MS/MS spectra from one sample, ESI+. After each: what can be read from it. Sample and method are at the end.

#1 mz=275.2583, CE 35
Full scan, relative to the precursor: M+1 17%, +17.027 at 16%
59.049:100[C3H7O+] 71.086:63[C5H11+] 85.102:47[C6H13+] 57.070:28[C4H9+] 117.091:7[C6H13O2+] 69.070:4[C5H9+]
Ion C16H35O3+, likely [M+H]+ of C16H34O3; structure open. Estimated probability 0.99. Retention 10.8 min.
Candidates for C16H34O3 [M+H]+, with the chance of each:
- 1-(1-decoxypropan-2-yloxy)propan-2-ol, CCCCCCCCCCOCC(C)OCC(C)O, p=11%
- CC(C)CCCC(C)CCOCC(C)OCC(C)O (in silico), p=8%
- something else, p=81%

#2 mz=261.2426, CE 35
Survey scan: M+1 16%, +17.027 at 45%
59.049:100[C3H7O+] 57.070:34[C4H9+] 103.076:30[C5H11O2+] 71.086:26[C5H11+] 112.896:20 85.102:18[C6H13+] 121.086:4
Ion C15H33O3+, likely [M+H]+ of C15H32O3; structure open. Class: Organooxygen compounds. Estimated probability 0.97. Retention 10.8 min.
Candidates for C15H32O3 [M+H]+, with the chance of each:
- 1-[2-(2-methoxyethoxy)ethoxy]decane, CCCCCCCCCCOCCOCCOC, p=45%
- something else, p=55%

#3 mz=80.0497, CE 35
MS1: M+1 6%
80.050:100[C5H6N+ precursor] 53.039:7[C4H5+] 63.998:1 51.023:1[C4H3+]
Ion formula C5H6N+; adduct and structure open. Possibly formed in the source. Estimated probability 1.00. Retention 10.8 min.

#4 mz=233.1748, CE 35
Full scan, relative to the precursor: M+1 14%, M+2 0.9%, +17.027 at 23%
57.034:100[C3H5O+] 59.049:30[C3H7O+] 155.947:7 111.087:7 135.889:6
Ion formula C12H25O4+; adduct and structure open. Estimated probability 0.97. Retention 10.8 min.
Candidates, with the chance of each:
- CC=COC(C)COCC(C)OCC(C)O as [M+H]+ (in silico), p=7%
- Tetrapropylene glycol, CC(O)COC(C)COC(C)COC(C)CO as [M+H-H2O]+, p=5%
- 3-[3-(3-prop-2-enoxypropoxy)propoxy]propan-1-ol, C=CCOCCCOCCCOCCCO as [M+H]+, p=4%
- something else, p=84%

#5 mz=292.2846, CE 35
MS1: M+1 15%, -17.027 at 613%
59.049:100[C3H7O+] 71.086:46[C5H11+] 57.070:44[C4H9+] 85.102:39[C6H13+] 117.091:13[C6H13O2+] 135.102:8[C6H15O3+]
Ion C16H38NO3+, likely [M+NH4]+ of C16H34O3; structure open. Estimated probability 0.95. Retention 10.8 min.

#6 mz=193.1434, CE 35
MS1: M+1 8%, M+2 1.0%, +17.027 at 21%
59.050:100[C3H7O+] 168.950:3 56.921:3
Ion formula C9H21O4+; adduct and structure open. Estimated probability 0.97. Retention 10.8 min.

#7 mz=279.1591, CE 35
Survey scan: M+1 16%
149.024:100[C8H5O3+] 59.049:29[C3H7O+] 57.070:21[C4H9+] 103.076:20[C5H11O2+] 219.058:16 201.047:9 71.086:9[C5H11+] 85.102:8[C6H13+] 104.079:4 121.086:3 121.029:3
Ion formula C16H23O4+; adduct and structure open. Class: Benzene and substituted derivatives. Estimated probability 1.00. Retention 10.8 min.
Candidates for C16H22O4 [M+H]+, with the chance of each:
- Dibutyl phthalate, CCCCOC(=O)c1ccccc1C(=O)OCCCC, p=34%
- Diisobutyl phthalate, CC(C)COC(=O)c1ccccc1C(=O)OCC(C)C, p=6%
- Octyl hydrogen phthalate, CCCCCCCCOC(=O)c1ccccc1C(=O)O, p=6%
- something else, p=54%

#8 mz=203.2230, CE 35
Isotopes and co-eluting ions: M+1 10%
112.113:100 129.139:65[C7H17N2+] 84.081:53[C5H10N+] 58.065:11[C3H8N+] 203.224:5[C10H27N4+ precursor] 65.077:4 136.061:4 186.202:4 72.081:4[C4H10N+] 183.090:4 80.979:4
Level 2: Spermine | C10H26N4 | [M+H]+ | C(CCN)NCCCCNCCCN. Class: Organonitrogen compounds. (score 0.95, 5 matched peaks). Retention 10.8 min.

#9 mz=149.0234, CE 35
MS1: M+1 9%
65.039:100[C5H5+] 149.024:82[C8H5O3+ precursor] 121.029:26[C7H5O2+] 131.948:26
Ion formula C8H5O3+; adduct and structure open. Estimated probability 1.00. Retention 10.9 min.

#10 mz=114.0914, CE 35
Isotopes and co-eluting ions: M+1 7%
114.092:100[C6H12NO+ precursor] 79.055:13[C6H7+] 69.070:13[C5H9+] 96.081:8[C6H10N+] 67.055:2[C5H7+] 97.065:2[C6H9O+] 72.081:2[C4H10N+] 95.049:2 68.050:1[C4H6N+] 55.054:1[C4H7+] 70.065:1[C4H8N+] 86.097:1[C5H12N+] 71.086:1[C5H11+] 71.049:1[C4H7O+] 81.058:1
Ion formula C6H12NO+; adduct and structure open. Estimated probability 1.00. Retention 10.9 min.

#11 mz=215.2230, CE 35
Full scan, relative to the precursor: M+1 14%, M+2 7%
84.081:100[C5H10N+] 141.139:15[C8H17N2+] 129.139:10[C7H17N2+] 127.123:9[C7H15N2+] 109.045:9 112.112:9[C7H14N+] 215.223:8[C11H27N4+ precursor]
Ion C11H27N4+, likely [M+H]+ of C11H26N4; structure open. Class: Organonitrogen compounds. Estimated probability 0.97. Retention 10.9 min.
Candidates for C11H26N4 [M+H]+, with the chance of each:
- C=NCCCNCCCCNCCCN, p=23%
- 1,4,8,12-tetrazacyclopentadecane, C1CNCCCNCCNCCCNC1, p=6%
- 1,4,7,11-tetrazacyclopentadecane, C1CCNCCNCCNCCCNC1, p=4%
- something else, p=67%

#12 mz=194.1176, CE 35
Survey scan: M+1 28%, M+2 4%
135.045:100[C8H7O2+] 194.118:61[C11H16NO2+ precursor] 59.049:51[C3H7O+] 107.049:44[C7H7O+] 58.065:17[C3H8N+] 139.866:15 110.071:14 156.193:13
Ion formula C11H16NO2+; adduct and structure open. Estimated probability 1.00. Retention 10.9 min.
Candidates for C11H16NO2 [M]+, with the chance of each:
- (4-carboxyphenyl)methyl-trimethylazanium, C[N+](C)(C)Cc1ccc(C(=O)O)cc1, p=33%
- something else, p=67%

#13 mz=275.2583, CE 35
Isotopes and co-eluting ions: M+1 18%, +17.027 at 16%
59.050:100[C3H7O+] 71.086:69[C5H11+] 85.102:57[C6H13+] 57.070:29[C4H9+] 117.092:7[C6H13O2+] 69.070:7[C5H9+] 83.086:3
Ion C16H35O3+, likely [M+H]+ of C16H34O3; structure open. Estimated probability 0.99. Retention 10.9 min.
Candidates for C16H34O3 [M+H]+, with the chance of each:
- 1-(1-decoxypropan-2-yloxy)propan-2-ol, CCCCCCCCCCOCC(C)OCC(C)O, p=11%
- CC(C)CCCC(C)CCOCC(C)OCC(C)O (in silico), p=8%
- something else, p=81%

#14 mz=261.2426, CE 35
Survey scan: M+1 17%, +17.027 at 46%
59.049:100[C3H7O+] 57.070:31[C4H9+] 103.076:31[C5H11O2+] 71.086:26[C5H11+] 112.896:20 85.102:19[C6H13+] 121.086:4[C5H13O3+]
Ion C15H33O3+, likely [M+H]+ of C15H32O3; structure open. Class: Organooxygen compounds. Estimated probability 0.97. Retention 10.9 min.
Candidates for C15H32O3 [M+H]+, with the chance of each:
- 1-[2-(2-methoxyethoxy)ethoxy]decane, CCCCCCCCCCOCCOCCOC, p=45%
- something else, p=55%

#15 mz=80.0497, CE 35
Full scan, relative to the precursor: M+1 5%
80.050:100[C5H6N+ precursor] 53.039:8[C4H5+] 63.998:1
Ion formula C5H6N+; adduct and structure open. Possibly formed in the source. Estimated probability 0.98. Retention 10.9 min.

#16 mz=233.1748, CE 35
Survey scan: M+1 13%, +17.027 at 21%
57.034:100[C3H5O+] 59.049:48[C3H7O+] 216.062:8 59.084:6 59.082:6
Ion formula C12H25O4+; adduct and structure open. Estimated probability 0.97. Retention 10.9 min.
Candidates, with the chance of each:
- Tetrapropylene glycol, CC(O)COC(C)COC(C)COC(C)CO as [M+H-H2O]+, p=10%
- 3-[3-(3-prop-2-enoxypropoxy)propoxy]propan-1-ol, C=CCOCCCOCCCOCCCO as [M+H]+, p=6%
- something else, p=84%

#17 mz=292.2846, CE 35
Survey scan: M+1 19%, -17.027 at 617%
59.050:100[C3H7O+] 71.086:57[C5H11+] 57.070:47[C4H9+] 85.102:45[C6H13+] 117.092:15[C6H13O2+] 135.102:8[C6H15O3+] 69.070:4 99.117:3
Ion C16H38NO3+, likely [M+NH4]+ of C16H34O3; structure open. Estimated probability 0.95. Retention 10.9 min.

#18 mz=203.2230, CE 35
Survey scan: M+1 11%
112.113:100 129.139:61[C7H17N2+] 84.081:47[C5H10N+] 58.065:12[C3H8N+] 203.224:8[C10H27N4+ precursor] 72.081:5[C4H10N+] 116.856:4 135.958:4 108.065:4 64.056:4
Spermine, C10H26N4, [M+H]+, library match (level 2). SMILES NCCCNCCCCNCCCN Regioisomers cannot be ruled out by MS2. Class: Organic nitrogen compounds / Organonitrogen compounds. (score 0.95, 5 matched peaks). Retention 10.9 min.

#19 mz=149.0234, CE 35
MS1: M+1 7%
149.024:100[C8H5O3+ precursor] 65.039:69[C5H5+] 121.029:44[C7H5O2+] 73.004:32 54.926:31
Ion formula C8H5O3+; adduct and structure open. Estimated probability 1.00. Retention 11.0 min.

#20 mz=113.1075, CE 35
113.108:100[C6H13N2+ precursor] 70.065:10[C4H8N+] 95.061:9
Ion formula C6H13N2+; adduct and structure open. Estimated probability 0.99. Retention 11.0 min.

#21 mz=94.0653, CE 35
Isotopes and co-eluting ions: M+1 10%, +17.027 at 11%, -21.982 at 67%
94.066:100[C6H8N+ precursor] 53.039:5[C4H5+] 74.022:4 53.001:4 67.054:3[C5H7+]
Ion formula C6H8N+; adduct and structure open. Estimated probability 1.00. Retention 11.0 min.

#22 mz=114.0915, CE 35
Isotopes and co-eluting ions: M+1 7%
114.092:100[C6H12NO+ precursor] 79.055:12[C6H7+] 69.070:11[C5H9+] 96.081:8[C6H10N+] 97.065:2[C6H9O+] 67.055:2[C5H7+] 95.049:2 72.081:1[C4H10N+] 55.054:1[C4H7+] 71.086:1[C5H11+] 68.050:1[C4H6N+] 86.097:1[C5H12N+] 70.065:1[C4H8N+] 84.081:1[C5H10N+]
Ion formula C6H12NO+; adduct and structure open. Estimated probability 1.00. Retention 11.0 min.

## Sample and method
Sample origin: Vibrio cholerae
Acquired on: Thermo Fusion Orbitrap
Sample metadata: method: hilic pos; material: bacterial cells; strain: N16961 background; genotype: wild type; sample source: Bacterial origin
Dataset: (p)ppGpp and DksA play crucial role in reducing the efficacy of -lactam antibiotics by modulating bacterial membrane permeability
